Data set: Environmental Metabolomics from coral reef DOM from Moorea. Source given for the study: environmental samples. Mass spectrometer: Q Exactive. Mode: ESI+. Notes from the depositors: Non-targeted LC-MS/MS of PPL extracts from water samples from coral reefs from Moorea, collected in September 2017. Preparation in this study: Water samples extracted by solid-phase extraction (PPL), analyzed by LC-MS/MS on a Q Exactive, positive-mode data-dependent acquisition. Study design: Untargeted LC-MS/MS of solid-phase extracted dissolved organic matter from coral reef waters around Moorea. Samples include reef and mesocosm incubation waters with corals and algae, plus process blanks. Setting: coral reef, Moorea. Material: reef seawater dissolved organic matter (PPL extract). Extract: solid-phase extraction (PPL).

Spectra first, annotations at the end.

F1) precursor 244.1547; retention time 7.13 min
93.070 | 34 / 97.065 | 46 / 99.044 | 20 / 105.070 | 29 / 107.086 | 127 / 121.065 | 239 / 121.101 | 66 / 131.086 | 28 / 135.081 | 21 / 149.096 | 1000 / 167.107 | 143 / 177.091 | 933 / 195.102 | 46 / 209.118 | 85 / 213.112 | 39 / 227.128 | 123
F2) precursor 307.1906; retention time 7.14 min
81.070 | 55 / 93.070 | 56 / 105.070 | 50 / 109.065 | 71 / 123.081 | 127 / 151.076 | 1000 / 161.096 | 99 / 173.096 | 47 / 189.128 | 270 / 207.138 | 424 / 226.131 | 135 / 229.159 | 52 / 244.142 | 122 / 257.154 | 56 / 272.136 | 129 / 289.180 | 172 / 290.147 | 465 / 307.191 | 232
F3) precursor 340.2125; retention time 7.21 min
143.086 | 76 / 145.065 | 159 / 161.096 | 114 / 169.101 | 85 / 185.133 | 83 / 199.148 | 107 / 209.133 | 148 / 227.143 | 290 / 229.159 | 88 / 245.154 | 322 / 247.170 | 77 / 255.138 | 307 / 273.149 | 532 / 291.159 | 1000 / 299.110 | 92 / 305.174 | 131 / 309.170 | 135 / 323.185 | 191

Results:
F1 (244.1547): Ion formula C12H22NO4+; adduct and structure open. Confidence 1.00.
Peaks: 97.065: C6H9O+ | 107.086: C8H11+ | 121.065: C8H9O+ | 121.101: C9H13+ | 149.096: C10H13O+ | 167.107: C10H15O2+ | 177.091: C11H13O2+ | 195.102: C11H15O3+ | 209.118: C12H17O3+ | 227.128: C12H19O4+
F2 (307.1906): Ion formula C18H27O4+; adduct and structure open. Confidence 1.00.
Peaks: 81.070: C6H9+ | 93.070: C7H9+ | 105.070: C8H9+ | 109.065: C7H9O+ | 123.081: C8H11O+ | 151.076: C9H11O2+ | 161.096: C11H13O+ | 173.096: C12H13O+ | 189.128: C13H17O+ | 207.138: C13H19O2+ | 229.159: C16H21O+ | 257.154: C17H21O2+ | 289.180: C18H25O3+ | 307.191: C18H27O4+ (precursor)
F3 (340.2125): Ion formula C18H30NO5+; adduct and structure open. Confidence 1.00.
Peaks: 143.086: C11H11+ | 145.065: C10H9O+ | 161.096: C11H13O+ | 169.101: C13H13+ | 185.133: C14H17+ | 199.148: C15H19+ | 209.133: C16H17+ | 227.143: C16H19O+ | 229.159: C16H21O+ | 245.154: C16H21O2+ | 247.170: C16H23O2+ | 255.138: C17H19O2+ | 273.149: C17H21O3+ | 291.159: C17H23O4+ | 305.174: C18H25O4+ | 309.170: C17H25O5+ | 323.185: C18H27O5+
